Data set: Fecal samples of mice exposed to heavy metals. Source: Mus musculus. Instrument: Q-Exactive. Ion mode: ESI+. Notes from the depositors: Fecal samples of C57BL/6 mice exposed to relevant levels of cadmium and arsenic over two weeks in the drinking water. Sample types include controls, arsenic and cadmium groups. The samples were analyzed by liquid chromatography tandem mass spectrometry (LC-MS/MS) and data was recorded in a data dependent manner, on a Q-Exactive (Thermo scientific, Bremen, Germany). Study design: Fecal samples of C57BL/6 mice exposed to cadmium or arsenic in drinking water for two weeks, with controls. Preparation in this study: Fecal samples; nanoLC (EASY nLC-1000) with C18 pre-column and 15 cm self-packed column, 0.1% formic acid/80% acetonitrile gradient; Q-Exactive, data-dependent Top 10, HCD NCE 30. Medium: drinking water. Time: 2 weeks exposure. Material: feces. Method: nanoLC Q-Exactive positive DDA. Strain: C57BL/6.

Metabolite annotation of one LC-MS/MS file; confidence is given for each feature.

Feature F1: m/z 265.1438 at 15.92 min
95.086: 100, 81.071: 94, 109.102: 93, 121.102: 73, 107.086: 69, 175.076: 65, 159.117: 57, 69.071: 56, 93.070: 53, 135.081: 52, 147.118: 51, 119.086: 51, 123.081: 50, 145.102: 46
The ion is C15H21O4+. Confidence 1.00.
Peak assignments: 175.076 C11H11O2+ (C4H10O2 lost); 159.117 C12H15+ (C3H6O4 lost); 147.118 C11H15+ (C4H6O4 lost); 145.102 C11H13+ (C4H8O4 lost); 135.081 C9H11O+ (C6H10O3 lost); 123.081 C8H11O+ (C7H10O3 lost); 121.102 C9H13+ (C6H8O4 lost); 119.086 C9H11+ (C6H10O4 lost); 109.102 C8H13+ (C7H8O4 lost); 107.086 C8H11+ (C7H10O4 lost); 95.086 C7H11+ (C8H10O4 lost); 93.070 C7H9+ (C8H12O4 lost); 81.071 C6H9+ (C9H12O4 lost); 69.071 C5H9+ (C10H12O4 lost)

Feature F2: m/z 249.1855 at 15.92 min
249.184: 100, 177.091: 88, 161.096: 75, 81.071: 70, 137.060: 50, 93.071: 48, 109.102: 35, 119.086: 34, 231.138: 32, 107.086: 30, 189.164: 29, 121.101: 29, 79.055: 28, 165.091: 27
The ion is C16H25O2+. Confidence 1.00.
Peak assignments: 249.184 C16H25O2+ precursor; 189.164 C14H21+ (C2H4O2 lost); 177.091 C11H13O2+ (C5H12 lost); 165.091 C10H13O2+ (C6H12 lost); 161.096 C11H13O+ (C5H12O lost); 137.060 C8H9O2+ (C8H16 lost); 121.101 C9H13+ (C7H12O2 lost); 119.086 C9H11+ (C7H14O2 lost); 109.102 C8H13+ (C8H12O2 lost); 107.086 C8H11+ (C8H14O2 lost); 93.071 C7H9+ (C9H16O2 lost); 81.071 C6H9+ (C10H16O2 lost); 79.055 C6H7+ (C10H18O2 lost)

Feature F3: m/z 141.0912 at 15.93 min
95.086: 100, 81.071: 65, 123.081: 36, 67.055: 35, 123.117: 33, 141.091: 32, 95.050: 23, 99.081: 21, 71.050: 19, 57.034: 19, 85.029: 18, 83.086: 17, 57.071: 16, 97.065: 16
Ion C8H13O2+, likely [M+H]+ of C8H12O2; structure open. Confidence 0.82.
Peak assignments: 141.091 C8H13O2+ precursor; 123.081 C8H11O+ (H2O lost); 99.081 C6H11O+ (C2H2O lost); 97.065 C6H9O+ (C2H4O lost); 95.086 C7H11+ (CH2O2 lost); 95.050 C6H7O+ (C2H6O lost); 85.029 C4H5O2+ (C4H8 lost); 83.086 C6H11+ (C2H2O2 lost); 81.071 C6H9+ (C2H4O2 lost); 71.050 C4H7O+ (C4H6O lost); 67.055 C5H7+ (C3H6O2 lost); 57.071 C4H9+ (C4H4O2 lost); 57.034 C3H5O+ (C5H8O lost)

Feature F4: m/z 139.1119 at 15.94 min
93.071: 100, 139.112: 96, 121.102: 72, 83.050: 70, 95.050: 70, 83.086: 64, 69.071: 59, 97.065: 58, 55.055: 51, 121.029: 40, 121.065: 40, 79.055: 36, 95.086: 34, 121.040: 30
The ion is C9H15O+. Confidence 1.00.
Peak assignments: 139.112 C9H15O+ precursor; 121.102 C9H13+ (H2O lost); 97.065 C6H9O+ (C3H6 lost); 95.086 C7H11+ (C2H4O lost); 95.050 C6H7O+ (C3H8 lost); 93.071 C7H9+ (C2H6O lost); 83.086 C6H11+ (C3H4O lost); 83.050 C5H7O+ (C4H8 lost); 79.055 C6H7+ (C3H8O lost); 69.071 C5H9+ (C4H6O lost); 55.055 C4H7+ (C5H8O lost)

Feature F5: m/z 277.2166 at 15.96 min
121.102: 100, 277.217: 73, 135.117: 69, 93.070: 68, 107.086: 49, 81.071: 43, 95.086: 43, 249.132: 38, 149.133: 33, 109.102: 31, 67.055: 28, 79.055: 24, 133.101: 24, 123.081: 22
Level 4: C18H29O2+.
Peak assignments: 277.217 C18H29O2+ precursor; 149.133 C11H17+ (C7H12O2 lost); 135.117 C10H15+ (C8H14O2 lost); 133.101 C10H13+ (C8H16O2 lost); 123.081 C8H11O+ (C10H18O lost); 121.102 C9H13+ (C9H16O2 lost); 109.102 C8H13+ (C10H16O2 lost); 107.086 C8H11+ (C10H18O2 lost); 95.086 C7H11+ (C11H18O2 lost); 93.070 C7H9+ (C11H20O2 lost); 81.071 C6H9+ (C12H20O2 lost); 79.055 C6H7+ (C12H22O2 lost); 67.055 C5H7+

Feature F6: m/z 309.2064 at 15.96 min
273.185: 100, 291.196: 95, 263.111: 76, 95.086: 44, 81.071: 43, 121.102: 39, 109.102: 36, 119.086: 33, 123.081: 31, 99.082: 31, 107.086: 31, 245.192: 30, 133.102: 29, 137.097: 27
The ion is C18H29O4+. Confidence 1.00.
Peak assignments: 291.196 C18H27O3+ (H2O lost); 273.185 C18H25O2+ (2 H2O lost); 245.192 C17H25O+ (CH2O2 + H2O lost); 137.097 C9H13O+ (C9H16O3 lost); 133.102 C10H13+ (C8H16O4 lost); 123.081 C8H11O+ (C10H18O3 lost); 121.102 C9H13+ (C9H16O4 lost); 119.086 C9H11+ (C9H18O4 lost); 109.102 C8H13+; 107.086 C8H11+; 99.082 C6H11O+; 95.086 C7H11+; 81.071 C6H9+

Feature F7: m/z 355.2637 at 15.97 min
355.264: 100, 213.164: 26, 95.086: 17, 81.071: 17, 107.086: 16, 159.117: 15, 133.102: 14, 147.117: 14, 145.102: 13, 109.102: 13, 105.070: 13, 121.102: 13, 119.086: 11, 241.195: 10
The ion is C24H35O2+. Confidence 1.00.
Peak assignments: 355.264 C24H35O2+ precursor; 241.195 C18H25+ (C6H10O2 lost); 213.164 C16H21+ (C8H14O2 lost); 159.117 C12H15+ (C12H20O2 lost); 147.117 C11H15+; 145.102 C11H13+; 133.102 C10H13+; 121.102 C9H13+; 119.086 C9H11+; 109.102 C8H13+; 107.086 C8H11+; 105.070 C8H9+; 95.086 C7H11+; 81.071 C6H9+

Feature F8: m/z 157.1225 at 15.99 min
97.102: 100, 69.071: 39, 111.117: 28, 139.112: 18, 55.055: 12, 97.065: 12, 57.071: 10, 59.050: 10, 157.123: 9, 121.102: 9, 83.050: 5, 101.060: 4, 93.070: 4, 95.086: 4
The ion is C9H17O2+. Confidence 1.00.
Peak assignments: 157.123 C9H17O2+ precursor; 139.112 C9H15O+ (H2O lost); 121.102 C9H13+ (2 H2O lost); 111.117 C8H15+ (CH2O2 lost); 101.060 C5H9O2+ (C4H8 lost); 97.102 C7H13+ (C2H4O2 lost); 97.065 C6H9O+ (C3H8O lost); 95.086 C7H11+ (C2H6O2 lost); 93.070 C7H9+ (C2H8O2 lost); 83.050 C5H7O+ (C4H10O lost); 69.071 C5H9+ (C4H8O2 lost); 59.050 C3H7O+ (C6H10O lost); 57.071 C4H9+ (C5H8O2 lost); 55.055 C4H7+ (C5H10O2 lost)

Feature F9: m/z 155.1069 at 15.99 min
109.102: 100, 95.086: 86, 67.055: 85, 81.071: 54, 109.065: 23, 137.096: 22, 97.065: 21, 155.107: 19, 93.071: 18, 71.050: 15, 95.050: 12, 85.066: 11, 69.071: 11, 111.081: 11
Ion C9H15O2+, likely [M+H]+ of C9H14O2; structure open. Confidence 0.82.
Peak assignments: 155.107 C9H15O2+ precursor; 137.096 C9H13O+ (H2O lost); 111.081 C7H11O+ (C2H4O lost); 109.102 C8H13+ (CH2O2 lost); 109.065 C7H9O+ (C2H6O lost); 97.065 C6H9O+ (C3H6O lost); 95.086 C7H11+ (C2H4O2 lost); 95.050 C6H7O+ (C3H8O lost); 93.071 C7H9+ (C2H6O2 lost); 85.066 C5H9O+ (C4H6O lost); 81.071 C6H9+ (C3H6O2 lost); 71.050 C4H7O+ (C5H8O lost); 69.071 C5H9+ (C4H6O2 lost); 67.055 C5H7+ (C4H8O2 lost)
Chance of each structure for C9H14O2 [M+H]+: 5-pent-1-enyloxolan-2-one, CCCC=CC1CCC(=O)O1, p=0.21; something else, p=0.79

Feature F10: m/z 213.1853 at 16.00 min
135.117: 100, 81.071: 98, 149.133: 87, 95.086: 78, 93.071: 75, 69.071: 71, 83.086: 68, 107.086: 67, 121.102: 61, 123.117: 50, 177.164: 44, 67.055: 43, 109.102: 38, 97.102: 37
The ion is C13H25O2+. Confidence 1.00.
Peak assignments: 177.164 C13H21+ (2 H2O lost); 149.133 C11H17+ (C2H8O2 lost); 135.117 C10H15+ (C3H10O2 lost); 123.117 C9H15+ (C4H10O2 lost); 109.102 C8H13+ (C5H12O2 lost); 107.086 C8H11+ (C5H14O2 lost); 97.102 C7H13+ (C6H12O2 lost); 95.086 C7H11+ (C6H14O2 lost); 93.071 C7H9+ (C6H16O2 lost); 83.086 C6H11+ (C7H14O2 lost); 81.071 C6H9+ (C7H16O2 lost); 69.071 C5H9+ (C8H16O2 lost); 67.055 C5H7+ (C8H18O2 lost)

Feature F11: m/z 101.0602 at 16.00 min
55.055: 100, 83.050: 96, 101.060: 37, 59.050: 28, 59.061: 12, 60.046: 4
The ion is C5H9O2+. Confidence 1.00.
Peak assignments: 101.060 C5H9O2+ precursor; 83.050 C5H7O+ (H2O lost); 59.050 C3H7O+ (C2H2O lost); 55.055 C4H7+ (CH2O2 lost)

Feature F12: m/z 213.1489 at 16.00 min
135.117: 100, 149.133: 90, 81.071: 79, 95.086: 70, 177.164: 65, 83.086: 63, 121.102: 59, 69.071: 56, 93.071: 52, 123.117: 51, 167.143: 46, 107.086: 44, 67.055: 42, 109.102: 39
The ion is C12H21O3+. Confidence 1.00.
Peak assignments: 167.143 C11H19O+ (CH2O2 lost); 149.133 C11H17+ (CH2O2 + H2O lost); 135.117 C10H15+ (C2H6O3 lost); 123.117 C9H15+ (C3H6O3 lost); 121.102 C9H13+ (C3H8O3 lost); 109.102 C8H13+ (C4H8O3 lost); 107.086 C8H11+ (C4H10O3 lost); 95.086 C7H11+ (C5H10O3 lost); 93.071 C7H9+ (C5H12O3 lost); 83.086 C6H11+ (C6H10O3 lost); 81.071 C6H9+ (C6H12O3 lost); 69.071 C5H9+ (C7H12O3 lost); 67.055 C5H7+ (C7H14O3 lost)
